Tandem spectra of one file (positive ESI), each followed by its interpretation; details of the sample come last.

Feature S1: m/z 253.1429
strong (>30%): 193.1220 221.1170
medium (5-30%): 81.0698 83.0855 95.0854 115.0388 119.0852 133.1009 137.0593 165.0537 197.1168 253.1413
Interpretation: C14H21O4+; most likely C14H20O4 as [M+H]+. No structure assigned. Confidence 0.96. It comes off at 5.5 min.
Peak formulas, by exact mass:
81.0698 C6H9+ (C8H12O4 lost)
83.0855 C6H11+ (C8H10O4 lost)
95.0854 C7H11+ (C7H10O4 lost)
115.0388 C5H7O3+ (C9H14O lost)
119.0852 C9H11+ (C5H10O4 lost)
133.1009 C10H13+ (C4H8O4 lost)
137.0593 C8H9O2+ (C6H12O2 lost)
165.0537 C9H9O3+ (C5H12O lost)
193.1220 C12H17O2+ (C2H4O2 lost)
197.1168 C11H17O3+ (C3H4O lost)
221.1170 C13H17O3+ (CH4O lost)
253.1413 C14H21O4+ precursor
Possible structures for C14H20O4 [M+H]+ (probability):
0.09 COC(=O)CCC(=O)C1=C(C)C(=O)CCC1(C)C (in silico)
0.07 COC(=O)C1(C)CC2C(=O)CC1(C)C(=O)C2(C)C
0.84 something else

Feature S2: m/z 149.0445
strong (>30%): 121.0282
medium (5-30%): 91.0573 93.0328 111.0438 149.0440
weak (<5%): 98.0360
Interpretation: Unassigned. It comes off at 5.5 min.

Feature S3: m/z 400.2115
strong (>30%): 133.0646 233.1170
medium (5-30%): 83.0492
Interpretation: C23H30NO5+; most likely C23H26O5 as [M+NH4]+. No structure assigned. Class: Benzene and substituted derivatives. Confidence 0.95. It comes off at 5.6 min.
Peak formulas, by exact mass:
83.0492 C5H7O+
133.0646 C9H9O+
233.1170 C14H17O3+ (C9H13NO2 lost)

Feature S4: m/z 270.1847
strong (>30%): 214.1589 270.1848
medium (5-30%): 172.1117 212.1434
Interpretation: C18H24NO+; most likely C18H23NO as [M+H]+. No structure assigned. Confidence 0.88. It comes off at 5.6 min.
Peak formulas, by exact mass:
172.1117 C12H14N+ (C6H10O lost)
212.1434 C15H18N+ (C3H6O lost)
214.1589 C15H20N+ (C3H4O lost)
270.1848 C18H24NO+ precursor

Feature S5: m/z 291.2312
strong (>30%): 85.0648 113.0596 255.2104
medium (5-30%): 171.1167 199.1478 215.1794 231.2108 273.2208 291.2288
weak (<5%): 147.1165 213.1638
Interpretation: Composition C19H31O2+; not identified further. Confidence 1.00. It comes off at 5.6 min.
Peak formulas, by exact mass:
85.0648 C5H9O+
113.0596 C6H9O2+ (C13H22 lost)
147.1165 C11H15+ (C8H16O2 lost)
213.1638 C16H21+ (C3H10O2 lost)
215.1794 C16H23+ (C3H8O2 lost)
231.2108 C17H27+ (C2H4O2 lost)
255.2104 C19H27+ (2 H2O lost)
273.2208 C19H29O+ (H2O lost)
291.2288 C19H31O2+ precursor

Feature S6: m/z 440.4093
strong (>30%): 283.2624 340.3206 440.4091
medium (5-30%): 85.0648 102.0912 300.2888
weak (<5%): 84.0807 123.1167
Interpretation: C27H54NO3+; most likely C27H53NO3 as [M+H]+. No structure assigned. Confidence 0.98. It comes off at 5.7 min.
Peak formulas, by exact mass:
84.0807 C5H10N+
85.0648 C5H9O+
102.0912 C5H12NO+
123.1167 C9H15+
283.2624 C18H35O2+ (C9H19NO lost)
300.2888 C18H38NO2+ (C9H16O lost)
340.3206 C21H42NO2+ (C6H12O lost)
440.4091 C27H54NO3+ precursor
Possible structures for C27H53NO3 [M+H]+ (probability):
0.20 CCCCCCCCCCCCCCCC(=O)OCCN1C(C)(C)CC(O)CC1(C)C (in silico)
0.80 something else

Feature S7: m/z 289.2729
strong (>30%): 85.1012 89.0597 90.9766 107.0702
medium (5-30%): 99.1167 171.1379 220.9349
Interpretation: C17H37O3+; most likely C17H36O3 as [M+H]+. No structure assigned. Confidence 0.99. It comes off at 5.8 min.
Peak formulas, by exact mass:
85.1012 C6H13+
99.1167 C7H15+ (C10H22O3 lost)
107.0702 C4H11O3+ (C13H26 lost)
Possible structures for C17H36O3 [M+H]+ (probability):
0.39 2-(2-tridecoxyethoxy)ethanol, CCCCCCCCCCCCCOCCOCCO
0.04 2-[2-(11-methyldodecoxy)ethoxy]ethanol, CC(C)CCCCCCCCCCOCCOCCO
0.03 CCC(C)CCCCCCCCCOCCOCCO (in silico)
0.54 something else

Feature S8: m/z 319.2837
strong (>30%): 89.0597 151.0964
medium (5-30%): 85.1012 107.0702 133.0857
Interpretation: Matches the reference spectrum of Triethylene Glycol Monododecyl Ether. Formula C18H38O4, ion [M+H]+, structure C(CCCCCCCC)CCCOCCOCCOCCO. The spectrum does not place double bonds or branches. It comes off at 5.8 min.
Peak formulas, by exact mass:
85.1012 C6H13+
107.0702 C4H11O3+
151.0964 C6H15O4+ (C12H24 lost)

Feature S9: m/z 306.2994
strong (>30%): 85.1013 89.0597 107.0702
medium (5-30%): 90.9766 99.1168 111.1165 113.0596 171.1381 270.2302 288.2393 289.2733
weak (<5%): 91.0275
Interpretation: C17H40NO3+; most likely C17H36O3 as [M+NH4]+. No structure assigned. Confidence 0.91. It comes off at 5.9 min.
Peak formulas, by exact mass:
85.1013 C6H13+
99.1168 C7H15+
107.0702 C4H11O3+ (C13H29N lost)
111.1165 C8H15+ (C9H25NO3 lost)
289.2733 C17H37O3+ (NH3 lost)
Possible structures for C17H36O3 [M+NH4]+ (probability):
0.16 2-(2-tridecoxyethoxy)ethanol, CCCCCCCCCCCCCOCCOCCO
0.08 2-[2-(11-methyldodecoxy)ethoxy]ethanol, CC(C)CCCCCCCCCCOCCOCCO
0.03 CCC(C)CCCCCCCCCOCCOCCO (in silico)
0.73 something else

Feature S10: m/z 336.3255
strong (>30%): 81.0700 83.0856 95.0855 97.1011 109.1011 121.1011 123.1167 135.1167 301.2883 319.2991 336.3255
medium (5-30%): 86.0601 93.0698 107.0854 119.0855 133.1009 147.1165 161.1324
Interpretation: C22H42NO+; most likely C22H41NO as [M+H]+. No structure assigned. Confidence 0.95. It comes off at 5.9 min.
Peak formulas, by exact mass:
81.0700 C6H9+
83.0856 C6H11+
86.0601 C4H8NO+
93.0698 C7H9+
95.0855 C7H11+
97.1011 C7H13+
107.0854 C8H11+
109.1011 C8H13+
119.0855 C9H11+
121.1011 C9H13+
123.1167 C9H15+
133.1009 C10H13+
135.1167 C10H15+
147.1165 C11H15+ (C11H27NO lost)
161.1324 C12H17+ (C10H25NO lost)
301.2883 C22H37+ (H2O + NH3 lost)
319.2991 C22H39O+ (NH3 lost)
336.3255 C22H42NO+ precursor

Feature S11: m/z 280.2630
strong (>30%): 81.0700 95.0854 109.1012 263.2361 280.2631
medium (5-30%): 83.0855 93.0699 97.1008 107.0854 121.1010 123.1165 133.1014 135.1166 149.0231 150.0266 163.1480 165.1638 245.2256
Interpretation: Composition C18H34NO+; not identified further. Confidence 0.99. It comes off at 5.9 min.
Peak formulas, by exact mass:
81.0700 C6H9+ (C12H25NO lost)
83.0855 C6H11+ (C12H23NO lost)
93.0699 C7H9+ (C11H25NO lost)
95.0854 C7H11+ (C11H23NO lost)
97.1008 C7H13+ (C11H21NO lost)
107.0854 C8H11+ (C10H23NO lost)
109.1012 C8H13+ (C10H21NO lost)
121.1010 C9H13+ (C9H21NO lost)
123.1165 C9H15+ (C9H19NO lost)
133.1014 C10H13+ (C8H21NO lost)
135.1166 C10H15+ (C8H19NO lost)
163.1480 C12H19+ (C6H15NO lost)
165.1638 C12H21+ (C6H13NO lost)
245.2256 C18H29+ (H2O + NH3 lost)
263.2361 C18H31O+ (NH3 lost)
280.2631 C18H34NO+ precursor

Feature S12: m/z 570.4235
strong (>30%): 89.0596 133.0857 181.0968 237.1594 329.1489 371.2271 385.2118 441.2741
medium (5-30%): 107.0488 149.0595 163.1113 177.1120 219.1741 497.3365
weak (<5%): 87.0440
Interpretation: [M+NH4]+ of C34H52N2O4: Antioxidant 1024, CC(C)(C)c1cc(CCC(=O)NNC(=O)CCc2cc(C(C)(C)C)c(O)c(C(C)(C)C)c2)cc(C(C)(C)C)c1O. Confidence 0.92. It comes off at 6.0 min.
Peak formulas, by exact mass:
87.0440 C4H7O2+
107.0488 C7H7O+ hydroxybenzyl
149.0595 C9H9O2+
163.1113 C11H15O+
181.0968 C9H13N2O2+
219.1741 C15H23O+ (piece *Cc1cc(C(C)(C)C)c(O)c(C(C)(C)C)c1)
237.1594 C13H21N2O2+
329.1489 C18H21N2O4+
385.2118 C22H29N2O4+ (C12H27N lost)
441.2741 C26H37N2O4+ (C8H19N lost)
497.3365 C30H45N2O4+ (C4H11N lost)
Possible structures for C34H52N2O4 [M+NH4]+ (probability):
0.92 Antioxidant 1024, CC(C)(C)c1cc(CCC(=O)NNC(=O)CCc2cc(C(C)(C)C)c(O)c(C(C)(C)C)c2)cc(C(C)(C)C)c1O
0.08 something else

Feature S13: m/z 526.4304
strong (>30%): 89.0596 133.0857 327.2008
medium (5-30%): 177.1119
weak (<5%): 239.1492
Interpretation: C27H60NO8+; most likely C27H56O8 as [M+NH4]+. No structure assigned. Confidence 0.99. It comes off at 6.0 min.
Peak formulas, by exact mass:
239.1492 C10H23O6+
327.2008 C14H31O8+ (C13H29N lost)
Possible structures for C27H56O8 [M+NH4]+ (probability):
0.19 CCCCCCCCCCCCCOCCOCCOCCOCCOCCOCCOCCO
0.10 CCCCCCCCCCCC(C)OCCOCCOCCOCCOCCOCCOCCO (in silico)
0.71 something else

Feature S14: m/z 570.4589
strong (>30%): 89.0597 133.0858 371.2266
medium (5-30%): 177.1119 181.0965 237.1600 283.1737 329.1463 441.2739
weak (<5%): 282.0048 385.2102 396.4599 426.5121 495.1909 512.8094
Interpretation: C29H64NO9+; most likely C29H60O9 as [M+NH4]+. No structure assigned. Confidence 0.93. It comes off at 6.0 min.
Peak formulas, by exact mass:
89.0597 C4H9O2+
133.0858 C6H13O3+
177.1119 C8H17O4+
283.1737 C12H27O7+
371.2266 C16H35O9+ (C13H29N lost)
Possible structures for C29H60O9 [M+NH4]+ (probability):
0.26 CCCCCCCCCCCC(C)OCCOCCOCCOCCOCCOCCOCCOCCO
0.14 CCCCCCCCCCCCCOCCOCCOCCOCCOCCOCCOCCOCCO
0.04 CCCCCCCCCCC(CC)OCCOCCOCCOCCOCCOCCOCCOCCO (in silico)
0.03 CCCCCCC(CCCCCC)OCCOCCOCCOCCOCCOCCOCCOCCO (in silico)
0.53 something else

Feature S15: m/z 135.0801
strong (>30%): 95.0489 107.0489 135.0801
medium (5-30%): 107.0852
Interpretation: Composition C9H11O+; not identified further. Confidence 1.00. It comes off at 6.0 min.
Peak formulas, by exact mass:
95.0489 C6H7O+ (C3H4 lost)
107.0489 C7H7O+ (C2H4 lost)
107.0852 C8H11+ (CO lost)
135.0801 C9H11O+ precursor

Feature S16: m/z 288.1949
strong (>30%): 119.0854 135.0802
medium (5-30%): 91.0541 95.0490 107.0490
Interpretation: C18H26NO2+; most likely C18H22O2 as [M+NH4]+. No structure assigned. Confidence 0.98. It comes off at 6.0 min.
Peak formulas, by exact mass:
91.0541 C7H7+ (C11H19NO2 lost)
95.0490 C6H7O+ (C12H19NO lost)
107.0490 C7H7O+ (C11H19NO lost)
119.0854 C9H11+ (C9H15NO2 lost)
135.0802 C9H11O+ (C9H15NO lost)
Possible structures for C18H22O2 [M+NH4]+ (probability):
0.10 Dicumyl peroxide, CC(C)(OOC(C)(C)c1ccccc1)c1ccccc1
0.90 something else

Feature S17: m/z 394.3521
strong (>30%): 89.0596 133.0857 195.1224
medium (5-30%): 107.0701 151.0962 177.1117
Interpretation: C21H48NO5+; most likely C21H44O5 as [M+NH4]+. No structure assigned. Confidence 0.98. It comes off at 6.1 min.
Peak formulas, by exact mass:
107.0701 C4H11O3+
151.0962 C6H15O4+
195.1224 C8H19O5+ (C13H29N lost)
Possible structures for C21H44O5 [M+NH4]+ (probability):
0.13 2-[2-[2-(2-tridecoxyethoxy)ethoxy]ethoxy]ethanol, CCCCCCCCCCCCCOCCOCCOCCOCCO
0.06 2-[2-[2-(2-tridecan-7-yloxyethoxy)ethoxy]ethoxy]ethanol, CCCCCCC(CCCCCC)OCCOCCOCCOCCO
0.04 CCCCCCCCCCCC(C)OCCOCCOCCOCCO (in silico)
0.77 something else

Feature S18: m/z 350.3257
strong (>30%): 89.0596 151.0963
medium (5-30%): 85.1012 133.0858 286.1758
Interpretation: C19H44NO4+; most likely C19H40O4 as [M+NH4]+. No structure assigned. Confidence 0.94. It comes off at 6.1 min.
Peak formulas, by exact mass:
85.1012 C6H13+
151.0963 C6H15O4+ (C13H29N lost)
Possible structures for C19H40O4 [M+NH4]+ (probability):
0.50 2-[2-(2-tridecoxyethoxy)ethoxy]ethanol, CCCCCCCCCCCCCOCCOCCOCCO
0.09 2-[2-(2-tridecan-2-yloxyethoxy)ethoxy]ethanol, CCCCCCCCCCCC(C)OCCOCCOCCO
0.41 something else

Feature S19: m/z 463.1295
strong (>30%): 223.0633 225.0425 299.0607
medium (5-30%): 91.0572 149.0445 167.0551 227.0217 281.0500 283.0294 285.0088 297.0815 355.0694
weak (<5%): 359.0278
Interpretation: Composition C23H22F3N2O3S+; not identified further. Confidence 0.92. It comes off at 6.2 min.
Peak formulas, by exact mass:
91.0572 C4H11S+
297.0815 C20H10FN2+ (C3H12F2O3S lost)
299.0607 C16H13NO3S+•
359.0278 C17H9F2N2O3S+ (C6H13F lost)

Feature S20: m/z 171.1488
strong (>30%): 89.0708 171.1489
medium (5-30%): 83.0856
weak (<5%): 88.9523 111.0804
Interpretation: C9H19N2O+; most likely C9H18N2O as [M+H]+. No structure assigned. Confidence 0.92. It comes off at 6.2 min.
Peak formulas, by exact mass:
83.0856 C6H11+ (C3H8N2O lost)
89.0708 C3H9N2O+ (C6H10 lost)
111.0804 C7H11O+ (C2H8N2 lost)
171.1489 C9H19N2O+ precursor
Possible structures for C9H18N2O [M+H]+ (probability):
0.08 2-amino-N-cyclohexylpropanamide, CC(N)C(=O)NC1CCCCC1
0.04 2-(methylamino)-N-(1-methylcyclopentyl)acetamide, CNCC(=O)NC1(C)CCCC1
0.04 1-Cyclohexyl-3-ethylurea, CCNC(=O)NC1CCCCC1
0.84 something else

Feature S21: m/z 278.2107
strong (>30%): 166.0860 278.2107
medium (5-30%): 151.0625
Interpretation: Putatively 2-Ethylhexyl 4-(dimethylamino)benzoate (C17H27NO2, [M+H]+): CCCCC(CC)COC(=O)c1ccc(N(C)C)cc1 Ambiguous: Terbucarb (CNC(=O)Oc1c(C(C)(C)C)cc(C)cc1C(C)(C)C) fits too. It comes off at 6.3 min.
Peak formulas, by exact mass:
151.0625 C8H9NO2+•
166.0860 C9H12NO2+ (C8H16 lost)
278.2107 C17H28NO2+ precursor

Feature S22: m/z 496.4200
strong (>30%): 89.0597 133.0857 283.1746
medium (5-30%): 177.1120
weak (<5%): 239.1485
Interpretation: C26H58NO7+; most likely C26H54O7 as [M+NH4]+. No structure assigned. Confidence 0.92. It comes off at 6.3 min.
Peak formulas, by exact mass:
239.1485 C10H23O6+
283.1746 C12H27O7+
Possible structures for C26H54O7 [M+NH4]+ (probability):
0.30 3,6,9,12,15,18-Hexaoxadotriacontan-1-ol, CCCCCCCCCCCCCCOCCOCCOCCOCCOCCOCCO
0.07 CCCCCCCCCCCCC(C)OCCOCCOCCOCCOCCOCCO (in silico)
0.63 something else

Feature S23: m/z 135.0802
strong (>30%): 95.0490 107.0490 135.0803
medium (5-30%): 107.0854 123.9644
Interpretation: Composition C9H11O+; not identified further. Confidence 1.00. It comes off at 6.3 min.
Peak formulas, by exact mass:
95.0490 C6H7O+ (C3H4 lost)
107.0490 C7H7O+ (C2H4 lost)
107.0854 C8H11+ (CO lost)
135.0803 C9H11O+ precursor

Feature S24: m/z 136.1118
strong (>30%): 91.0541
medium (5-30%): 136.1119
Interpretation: Composition C9H14N+; not identified further. Confidence 1.00. It comes off at 6.6 min.
Peak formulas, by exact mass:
91.0541 C7H7+ (C2H7N lost)
136.1119 C9H14N+ precursor

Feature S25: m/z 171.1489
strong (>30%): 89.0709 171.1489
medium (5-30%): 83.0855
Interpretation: C9H19N2O+; most likely C9H18N2O as [M+H]+. No structure assigned. Confidence 0.92. It comes off at 6.7 min.
Peak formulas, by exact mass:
83.0855 C6H11+ (C3H8N2O lost)
89.0709 C3H9N2O+ (C6H10 lost)
171.1489 C9H19N2O+ precursor
Possible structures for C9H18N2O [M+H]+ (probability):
0.08 2-amino-N-cyclohexylpropanamide, CC(N)C(=O)NC1CCCCC1
0.04 2-(methylamino)-N-(1-methylcyclopentyl)acetamide, CNCC(=O)NC1(C)CCCC1
0.04 1-Cyclohexyl-3-ethylurea, CCNC(=O)NC1CCCCC1
0.84 something else

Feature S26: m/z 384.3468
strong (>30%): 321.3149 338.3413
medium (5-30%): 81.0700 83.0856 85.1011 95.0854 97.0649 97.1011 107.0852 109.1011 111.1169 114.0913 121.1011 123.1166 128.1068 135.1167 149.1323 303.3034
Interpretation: C23H46NO3+; most likely C23H45NO3 as [M+H]+. No structure assigned. Confidence 0.98. It comes off at 6.8 min.
Peak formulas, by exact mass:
81.0700 C6H9+
83.0856 C6H11+
85.1011 C6H13+
95.0854 C7H11+
97.0649 C6H9O+
97.1011 C7H13+
107.0852 C8H11+
109.1011 C8H13+
111.1169 C8H15+
114.0913 C6H12NO+
121.1011 C9H13+
123.1166 C9H15+
128.1068 C7H14NO+
135.1167 C10H15+
149.1323 C11H17+
303.3034 C22H39+ (CH7NO3 lost)
321.3149 C22H41O+ (CH5NO2 lost)
338.3413 C22H44NO+ (CH2O2 lost)
Possible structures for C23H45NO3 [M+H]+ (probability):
0.14 23-amino-23-oxotricosanoic acid, NC(=O)CCCCCCCCCCCCCCCCCCCCCC(=O)O
0.86 something else

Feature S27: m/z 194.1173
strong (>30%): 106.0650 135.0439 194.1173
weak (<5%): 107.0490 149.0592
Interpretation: C11H16NO2+; most likely C11H15NO2 as [M+H]+. No structure assigned. Confidence 0.90. It comes off at 6.9 min.
Peak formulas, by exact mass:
106.0650 C7H8N+ (C4H8O2 lost)
107.0490 C7H7O+ (C4H9NO lost)
135.0439 C8H7O2+ (C3H9N lost)
149.0592 C9H9O2+ (C2H7N lost)
194.1173 C11H16NO2+ precursor
Possible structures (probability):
0.28 2-phenyl-2-(propylamino)acetic acid, CCCNC(C(=O)O)c1ccccc1 as [M+H]+
0.06 isoproterenol, CC(C)NCC(O)c1ccc(O)c(O)c1 as [M+H-H2O]+
0.66 something else

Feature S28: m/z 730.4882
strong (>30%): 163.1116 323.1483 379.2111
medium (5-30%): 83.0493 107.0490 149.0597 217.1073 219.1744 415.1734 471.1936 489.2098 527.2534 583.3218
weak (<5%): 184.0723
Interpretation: C42H68NO9+; most likely C42H64O9 as [M+NH4]+. No structure assigned. Confidence 0.90. It comes off at 6.9 min.
Peak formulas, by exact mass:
83.0493 C5H7O+
107.0490 C7H7O+
149.0597 C9H9O2+
163.1116 C11H15O+
217.1073 C10H17O5+
219.1744 C15H23O+
323.1483 C17H23O6+
379.2111 C21H31O6+
415.1734 C23H27O7+
489.2098 C26H33O9+
Possible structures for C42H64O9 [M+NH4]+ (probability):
0.12 CCC(=O)OCC(CO)(COC(=O)CCc1cc(C(C)(C)C)c(O)c(C(C)(C)C)c1)COC(=O)CCc1cc(C(C)(C)C)c(O)c(C(C)(C)C)c1 (in silico)
0.08 CC(C)(C)c1cc(CCC(=O)OCC(CO)(COCC2CO2)COC(=O)CCc2cc(C(C)(C)C)c(O)c(C(C)(C)C)c2)cc(C(C)(C)C)c1O (in silico)
0.80 something else

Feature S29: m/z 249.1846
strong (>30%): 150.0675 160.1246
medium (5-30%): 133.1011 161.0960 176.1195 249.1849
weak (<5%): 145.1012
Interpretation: Composition C16H25O2+; not identified further. Possibly formed in the source. Confidence 0.96. It comes off at 7.0 min.
Peak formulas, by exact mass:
133.1011 C10H13+ (C6H12O2 lost)
145.1012 C11H13+ (C5H12O2 lost)
150.0675 C9H10O2+•
160.1246 C12H16+•
161.0960 C11H13O+ (C5H12O lost)
249.1849 C16H25O2+ precursor

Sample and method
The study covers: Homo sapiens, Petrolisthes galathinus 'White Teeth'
MS platform: Q Exactive
Preparation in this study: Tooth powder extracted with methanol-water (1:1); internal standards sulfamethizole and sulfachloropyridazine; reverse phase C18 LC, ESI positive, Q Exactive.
Extract: methanol-water (1:1)
Method: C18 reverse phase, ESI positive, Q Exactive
Dataset: phase2 1000 teeth
MassIVE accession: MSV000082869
